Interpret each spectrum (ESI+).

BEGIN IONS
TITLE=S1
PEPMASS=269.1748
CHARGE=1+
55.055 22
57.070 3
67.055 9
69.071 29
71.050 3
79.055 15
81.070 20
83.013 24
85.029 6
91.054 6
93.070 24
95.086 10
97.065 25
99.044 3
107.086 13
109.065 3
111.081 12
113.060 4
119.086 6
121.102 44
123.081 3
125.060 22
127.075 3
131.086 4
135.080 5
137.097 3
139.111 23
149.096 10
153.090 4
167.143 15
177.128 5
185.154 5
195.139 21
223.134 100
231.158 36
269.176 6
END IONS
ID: Ion formula C15H25O4+; adduct and structure open.
Fragment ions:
- 269.176 C15H25O4+ (precursor)
- 223.134 C13H19O3+ (loss of C2H6O)
- 195.139 C12H19O2+ (loss of C3H6O2)
- 185.154 C11H21O2+ (loss of C4H4O2)
- 177.128 C12H17O+ (loss of C3H8O3)
- 167.143 C11H19O+ (loss of C4H6O3)
- 149.096 C10H13O+ (loss of C5H12O3)
- 139.111 C9H15O+ (loss of C6H10O3)
- 135.080 C9H11O+ (loss of C6H14O3)
- 131.086 C10H11+ (loss of C5H14O4)
- 125.060 C7H9O2+ (loss of C8H16O2)
- 121.102 C9H13+ (loss of C6H12O4)
- 119.086 C9H11+ (loss of C6H14O4)
- 113.060 C6H9O2+ (loss of C9H16O2)
- 111.081 C7H11O+ (loss of C8H14O3)
- 107.086 C8H11+ (loss of C7H14O4)
- 97.065 C6H9O+ (loss of C9H16O3)
- 95.086 C7H11+ (loss of C8H14O4)
- 93.070 C7H9+ (loss of C8H16O4)
- 91.054 C7H7+ (loss of C8H18O4)
- 85.029 C4H5O2+ (loss of C11H20O2)
- 83.013 C4H3O2+ (loss of C11H22O2)
- 81.070 C6H9+ (loss of C9H16O4)
- 79.055 C6H7+ (loss of C9H18O4)
- 69.071 C5H9+
- 67.055 C5H7+
- 55.055 C4H7+
Structure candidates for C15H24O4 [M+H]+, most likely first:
- C#CCOC(=O)CCCCCCCCC(=O)OCC (in silico), p=0.17
- other, p=0.83

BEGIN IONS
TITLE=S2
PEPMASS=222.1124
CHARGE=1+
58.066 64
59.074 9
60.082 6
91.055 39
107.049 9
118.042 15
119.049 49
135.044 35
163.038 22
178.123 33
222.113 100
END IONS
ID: Ion formula C12H16NO3+; adduct and structure open.
Fragment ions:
- 222.113 C12H16NO3+ (precursor)
- 178.123 C11H16NO+ (loss of CO2)
- 135.044 C8H7O2+ (loss of C4H9NO)
- 119.049 C8H7O+ (loss of C4H9NO2)
- 118.042 C8H6O+•
- 107.049 C7H7O+ (loss of C5H9NO2)
- 91.055 C7H7+ (loss of C5H9NO3)
- 60.082 C3H10N+ (loss of C9H6O3)
- 58.066 C3H8N+ (loss of C9H8O3)

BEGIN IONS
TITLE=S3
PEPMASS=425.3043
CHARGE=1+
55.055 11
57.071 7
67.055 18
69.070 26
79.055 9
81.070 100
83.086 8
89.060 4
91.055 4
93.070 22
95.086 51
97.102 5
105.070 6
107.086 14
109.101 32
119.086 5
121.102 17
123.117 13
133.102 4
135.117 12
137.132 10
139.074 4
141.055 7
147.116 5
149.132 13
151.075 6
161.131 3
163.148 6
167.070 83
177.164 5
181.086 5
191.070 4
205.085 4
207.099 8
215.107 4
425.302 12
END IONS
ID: C28H41O3+; most likely C28H40O3 as [M+H]+. No structure assigned. Likely class: Prenol lipids.
Fragment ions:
- 425.302 C28H41O3+ (precursor)
- 215.107 C14H15O2+
- 181.086 C10H13O3+
- 177.164 C13H21+
- 167.070 C9H11O3+
- 163.148 C12H19+
- 151.075 C9H11O2+
- 149.132 C11H17+
- 147.116 C11H15+
- 141.055 C7H9O3+
- 137.132 C10H17+
- 135.117 C10H15+
- 133.102 C10H13+
- 123.117 C9H15+
- 121.102 C9H13+
- 119.086 C9H11+
- 109.101 C8H13+
- 107.086 C8H11+
- 105.070 C8H9+
- 97.102 C7H13+
- 95.086 C7H11+
- 93.070 C7H9+
- 91.055 C7H7+
- 83.086 C6H11+
- 81.070 C6H9+
- 79.055 C6H7+
- 69.070 C5H9+
- 67.055 C5H7+
- 57.071 C4H9+
- 55.055 C4H7+
Structure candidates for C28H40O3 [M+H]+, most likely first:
- COC1=CC(=O)C(C)=C(CC=C(C)CCC=C(C)CCC=C(C)CCC=C(C)C)C1=O, p=0.45
- COC1=CC(=O)C(CC=C(C)CCC=C(C)CCC=C(C)CCC=C(C)C)=C(C)C1=O (in silico), p=0.03
- other, p=0.52

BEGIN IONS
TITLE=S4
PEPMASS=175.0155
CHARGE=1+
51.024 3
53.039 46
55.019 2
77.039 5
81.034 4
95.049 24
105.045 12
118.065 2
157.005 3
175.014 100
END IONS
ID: Tentative: Phenylphosphoric acid (C6H7O4P, [M+H]+), O=P(O)(O)Oc1ccccc1, or a close isomer. Compound class: Organic acids and derivatives / Organic phosphoric acids and derivatives.
Fragment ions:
- 175.014 C6H8O4P+ (precursor)
- 157.005 C6H6O3P+ (loss of H2O)
- 95.049 C6H7O+ (loss of HPO3)
- 77.039 C6H5+ (loss of H3PO4)
- 53.039 C4H5+ (loss of C2H3O4P)

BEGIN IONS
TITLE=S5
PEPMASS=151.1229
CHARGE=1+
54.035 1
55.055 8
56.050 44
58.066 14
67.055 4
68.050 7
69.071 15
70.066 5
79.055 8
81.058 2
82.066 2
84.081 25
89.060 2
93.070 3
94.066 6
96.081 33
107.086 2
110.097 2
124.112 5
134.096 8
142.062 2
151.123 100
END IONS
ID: Ion formula C9H15N2+; adduct and structure open.
Fragment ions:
- 151.123 C9H15N2+ (precursor)
- 134.096 C9H12N+ (loss of NH3)
- 124.112 C8H14N+ (loss of HCN)
- 110.097 C7H12N+ (loss of C2H3N)
- 96.081 C6H10N+ (loss of C3H5N)
- 94.066 C6H8N+ (loss of C3H7N)
- 93.070 C7H9+ (loss of C2H6N2)
- 84.081 C5H10N+ (loss of C4H5N)
- 79.055 C6H7+ (loss of C3H8N2)
- 70.066 C4H8N+ (loss of C5H7N)
- 69.071 C5H9+ (loss of C4H6N2)
- 68.050 C4H6N+ (loss of C5H9N)
- 67.055 C5H7+ (loss of C4H8N2)
- 58.066 C3H8N+ (loss of C6H7N)
- 56.050 C3H6N+ (loss of C6H9N)
- 55.055 C4H7+ (loss of C5H8N2)

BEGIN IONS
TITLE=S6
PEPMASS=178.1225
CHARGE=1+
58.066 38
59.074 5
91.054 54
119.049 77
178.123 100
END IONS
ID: Ion formula C11H16NO+; adduct and structure open. Likely class: Benzene and substituted derivatives.
Fragment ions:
- 178.123 C11H16NO+ (precursor)
- 119.049 C8H7O+ (loss of C3H9N)
- 91.054 C7H7+ (loss of C4H9NO)
- 58.066 C3H8N+ (loss of C8H8O)

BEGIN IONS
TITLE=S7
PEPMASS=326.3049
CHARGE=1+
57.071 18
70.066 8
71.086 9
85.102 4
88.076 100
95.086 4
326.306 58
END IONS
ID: Level 3: related to the [M+H]+ ion of Palmitoylethanolamide, CCCCCCCCCCCCCCCC(=O)NCCO, with +C2H2 (+26.0157 Da). (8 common, 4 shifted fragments) That gives C20H39NO2 ([M+H]+). Most simply C2H2 more (two carbons and a double bond), position undetermined.
Fragment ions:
- 326.306 C20H40NO2+ (precursor)
- 95.086 C7H11+
- 88.076 C4H10NO+
- 85.102 C6H13+
- 71.086 C5H11+
- 70.066 C4H8N+
- 57.071 C4H9+

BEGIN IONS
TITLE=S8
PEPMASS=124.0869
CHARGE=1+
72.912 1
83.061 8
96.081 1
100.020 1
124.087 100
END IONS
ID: Ion formula C6H10N3+; adduct and structure open.
Fragment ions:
- 124.087 C6H10N3+ (precursor)
- 83.061 C4H7N2+ (loss of C2H3N)

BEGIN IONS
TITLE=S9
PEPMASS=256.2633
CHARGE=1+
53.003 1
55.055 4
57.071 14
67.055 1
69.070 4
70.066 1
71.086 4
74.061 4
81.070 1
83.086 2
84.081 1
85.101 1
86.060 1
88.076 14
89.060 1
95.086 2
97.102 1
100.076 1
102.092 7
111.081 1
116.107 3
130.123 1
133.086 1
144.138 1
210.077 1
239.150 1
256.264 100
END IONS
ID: C16H33NO, seen as [M+H]+. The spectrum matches Palmitamide, CCCCCCCCCCCCCCCC(N)=O (MSI level 2). Shorthand FA 16:0 amide. Chain, branch and double-bond positions are not determined. Compound class: Fatty Acyls.
Fragment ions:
- 256.264 C16H34NO+ (precursor)
- 130.123 C7H16NO+ (loss of C9H18)
- 116.107 C6H14NO+ (loss of C10H20)
- 102.092 C5H12NO+ (loss of C11H22)
- 100.076 C5H10NO+ (loss of C11H24)
- 97.102 C7H13+ (loss of C9H21NO)
- 95.086 C7H11+ (loss of C9H23NO)
- 88.076 C4H10NO+ (loss of C12H24)
- 86.060 C4H8NO+ (loss of C12H26)
- 85.101 C6H13+ (loss of C10H21NO)
- 83.086 C6H11+ (loss of C10H23NO)
- 81.070 C6H9+ (loss of C10H25NO)
- 74.061 C3H8NO+ (loss of C13H26)
- 71.086 C5H11+ (loss of C11H23NO)
- 69.070 C5H9+ (loss of C11H25NO)
- 67.055 C5H7+ (loss of C11H27NO)
- 57.071 C4H9+ (loss of C12H25NO)
- 55.055 C4H7+

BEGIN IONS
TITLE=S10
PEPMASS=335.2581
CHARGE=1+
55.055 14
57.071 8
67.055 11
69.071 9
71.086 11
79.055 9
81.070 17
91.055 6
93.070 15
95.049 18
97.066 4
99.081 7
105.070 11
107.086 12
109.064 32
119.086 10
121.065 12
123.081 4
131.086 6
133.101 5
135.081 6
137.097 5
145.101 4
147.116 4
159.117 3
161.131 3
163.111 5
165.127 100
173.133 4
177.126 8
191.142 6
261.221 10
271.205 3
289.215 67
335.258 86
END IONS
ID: Ion formula C21H35O3+; adduct and structure open.
Fragment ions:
- 335.258 C21H35O3+ (precursor)
- 261.221 C18H29O+ (loss of C3H6O2)
- 191.142 C13H19O+ (loss of C8H16O2)
- 165.127 C11H17O+ (loss of C10H18O2)
- 145.101 C11H13+ (loss of C10H22O3)
- 137.097 C9H13O+ (loss of C12H22O2)
- 135.081 C9H11O+
- 133.101 C10H13+
- 131.086 C10H11+
- 121.065 C8H9O+
- 119.086 C9H11+
- 109.064 C7H9O+
- 107.086 C8H11+
- 105.070 C8H9+
- 99.081 C6H11O+
- 95.049 C6H7O+
- 93.070 C7H9+
- 91.055 C7H7+
- 81.070 C6H9+
- 79.055 C6H7+
- 71.086 C5H11+
- 69.071 C5H9+
- 67.055 C5H7+
- 57.071 C4H9+
- 55.055 C4H7+

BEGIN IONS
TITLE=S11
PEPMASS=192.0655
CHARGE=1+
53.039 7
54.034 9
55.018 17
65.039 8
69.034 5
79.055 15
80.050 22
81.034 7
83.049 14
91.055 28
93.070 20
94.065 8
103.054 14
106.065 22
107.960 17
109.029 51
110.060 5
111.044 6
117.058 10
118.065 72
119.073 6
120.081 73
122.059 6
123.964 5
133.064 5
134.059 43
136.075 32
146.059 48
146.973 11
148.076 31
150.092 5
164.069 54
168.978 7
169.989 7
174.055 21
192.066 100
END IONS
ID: Ion formula C10H10NO3+; adduct and structure open.
Fragment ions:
- 192.066 C10H10NO3+ (precursor)
- 174.055 C10H8NO2+ (loss of H2O)
- 148.076 C9H10NO+ (loss of CO2)
- 146.059 C9H8NO+ (loss of CH2O2)
- 136.075 C8H10NO+ (loss of C2O2)
- 134.059 C8H8NO+ (loss of C2H2O2)
- 122.059 C7H8NO+ (loss of C3H2O2)
- 120.081 C8H10N+ (loss of C2O3)
- 118.065 C8H8N+ (loss of C2H2O3)
- 117.058 C8H7N+•
- 111.044 C6H7O2+ (loss of C4H3NO)
- 110.060 C6H8NO+ (loss of C4H2O2)
- 109.029 C6H5O2+ (loss of C4H5NO)
- 106.065 C7H8N+ (loss of C3H2O3)
- 103.054 C8H7+ (loss of C2H3NO3)
- 94.065 C6H8N+ (loss of C4H2O3)
- 93.070 C7H9+ (loss of C3HNO3)
- 91.055 C7H7+ (loss of C3H3NO3)
- 83.049 C5H7O+ (loss of C5H3NO2)
- 81.034 C5H5O+ (loss of C5H5NO2)
- 80.050 C5H6N+ (loss of C5H4O3)
- 79.055 C6H7+ (loss of C4H3NO3)
- 69.034 C4H5O+ (loss of C6H5NO2)
- 65.039 C5H5+ (loss of C5H5NO3)
- 55.018 C3H3O+ (loss of C7H7NO2)
- 54.034 C3H4N+ (loss of C7H6O3)
- 53.039 C4H5+ (loss of C6H5NO3)

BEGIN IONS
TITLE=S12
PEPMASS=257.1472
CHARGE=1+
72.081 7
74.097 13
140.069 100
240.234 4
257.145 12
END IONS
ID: Ion formula C10H22N2NaO4+; adduct and structure open.
Fragment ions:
- 257.145 C10H22N2NaO4+ (precursor)
- 140.069 C5H11NNaO2+ (loss of C5H11NO2)
- 74.097 C4H12N+ (loss of C6H10NNaO4)
- 72.081 C4H10N+ (loss of C6H12NNaO4)

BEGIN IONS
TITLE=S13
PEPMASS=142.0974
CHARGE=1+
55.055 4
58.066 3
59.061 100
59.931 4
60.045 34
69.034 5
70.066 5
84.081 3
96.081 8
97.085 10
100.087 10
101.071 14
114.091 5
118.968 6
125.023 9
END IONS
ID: Ion formula C6H12N3O+; adduct and structure open.
Fragment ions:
- 101.071 C4H9N2O+ (loss of C2H3N)
- 100.087 C4H10N3+ (loss of C2H2O)
- 70.066 C4H8N+ (loss of C2H4N2O)
- 69.034 C4H5O+ (loss of C2H7N3)
- 60.045 C2H6NO+ (loss of C4H6N2)
- 59.061 C2H7N2+ (loss of C4H5NO)
- 55.055 C4H7+ (loss of C2H5N3O)

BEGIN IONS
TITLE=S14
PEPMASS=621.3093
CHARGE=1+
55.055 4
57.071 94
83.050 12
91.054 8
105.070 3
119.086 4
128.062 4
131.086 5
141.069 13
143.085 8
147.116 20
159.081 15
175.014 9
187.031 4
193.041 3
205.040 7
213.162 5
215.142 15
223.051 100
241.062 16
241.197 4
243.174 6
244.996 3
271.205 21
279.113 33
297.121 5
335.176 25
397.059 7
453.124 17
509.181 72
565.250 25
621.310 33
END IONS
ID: C33H51O7P2+; most likely C33H50O7P2 as [M+H]+. No structure assigned.
Fragment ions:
- 621.310 C33H51O7P2+ (precursor)
- 565.250 C29H43O7P2+ (loss of C4H8)
- 453.124 C21H27O7P2+ (loss of C12H24)
- 397.059 C17H19O7P2+
- 335.176 C12H33O6P2+
- 279.113 C8H25O6P2+
- 243.174 C17H23O+
- 241.062 C11H14O4P+
- 223.051 C11H12O3P+
- 159.081 C11H11O+
- 143.085 C11H11+
- 141.069 C11H9+
- 131.086 C10H11+
- 91.054 C7H7+
- 83.050 C5H7O+
- 57.071 C4H9+
- 55.055 C4H7+
Structure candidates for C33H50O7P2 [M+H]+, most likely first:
- CC(C)(C)c1ccc(OP2OCC3(CO2)COP(=O)(Oc2ccc(C(C)(C)C)cc2C(C)(C)C)OC3)c(C(C)(C)C)c1, p=0.30
- CC(C)(C)c1ccc(OP2(=O)OCC3(CO2)COP(=O)(c2ccc(C(C)(C)C)cc2C(C)(C)C)OC3)c(C(C)(C)C)c1 (in silico), p=0.03
- other, p=0.67

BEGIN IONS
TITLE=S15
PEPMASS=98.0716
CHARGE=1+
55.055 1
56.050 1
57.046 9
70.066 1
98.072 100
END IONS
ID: Ion formula C4H8N3+; adduct and structure open.
Fragment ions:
- 98.072 C4H8N3+ (precursor)
- 57.046 C2H5N2+ (loss of C2H3N)
- 56.050 C3H6N+ (loss of CH2N2)

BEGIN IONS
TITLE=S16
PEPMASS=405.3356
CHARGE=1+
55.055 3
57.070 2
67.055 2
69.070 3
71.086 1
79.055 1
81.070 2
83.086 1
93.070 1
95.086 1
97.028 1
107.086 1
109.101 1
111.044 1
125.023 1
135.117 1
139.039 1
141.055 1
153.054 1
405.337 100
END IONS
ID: Ion formula C26H45O3+; adduct and structure open.
Fragment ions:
- 405.337 C26H45O3+ (precursor)
- 153.054 C8H9O3+
- 141.055 C7H9O3+
- 139.039 C7H7O3+
- 135.117 C10H15+
- 125.023 C6H5O3+
- 111.044 C6H7O2+
- 109.101 C8H13+
- 107.086 C8H11+
- 97.028 C5H5O2+
- 95.086 C7H11+
- 93.070 C7H9+
- 83.086 C6H11+
- 81.070 C6H9+
- 79.055 C6H7+
- 71.086 C5H11+
- 69.070 C5H9+
- 67.055 C5H7+
- 57.070 C4H9+
- 55.055 C4H7+

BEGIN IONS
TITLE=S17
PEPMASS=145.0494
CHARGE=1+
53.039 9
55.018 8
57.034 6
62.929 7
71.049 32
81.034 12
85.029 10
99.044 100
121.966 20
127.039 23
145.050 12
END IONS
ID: Level 3: related to the [M+H-H2O]+ ion of Monomethyl glutaric acid, COC(=O)CCCC(=O)O, with +O (+15.9949 Da). 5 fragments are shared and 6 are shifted. That gives C6H9O4+. The formula is firmer than the structure.
Fragment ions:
- 145.050 C6H9O4+ (precursor)
- 127.039 C6H7O3+ (loss of H2O)
- 99.044 C5H7O2+ (loss of CH2O2)
- 85.029 C4H5O2+ (loss of C2H4O2)
- 81.034 C5H5O+ (loss of CH2O2 + H2O)
- 71.049 C4H7O+ (loss of C2H2O3)
- 57.034 C3H5O+ (loss of C3H4O3)
- 55.018 C3H3O+ (loss of C3H6O3)
- 53.039 C4H5+ (loss of C2H4O4)

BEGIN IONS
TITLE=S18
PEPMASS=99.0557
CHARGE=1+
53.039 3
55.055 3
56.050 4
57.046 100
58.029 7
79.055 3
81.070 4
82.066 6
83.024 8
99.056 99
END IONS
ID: C4H7N2O+; most likely C4H6N2O as [M+H]+. No structure assigned.
Fragment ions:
- 99.056 C4H7N2O+ (precursor)
- 83.024 C3H3N2O+ (loss of CH4)
- 58.029 C2H4NO+ (loss of C2H3N)
- 57.046 C2H5N2+ (loss of C2H2O)
Structure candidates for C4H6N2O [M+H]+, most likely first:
- 3,5-dimethyl-1,2,4-oxadiazole, Cc1noc(C)n1, p=0.16
- other, p=0.84
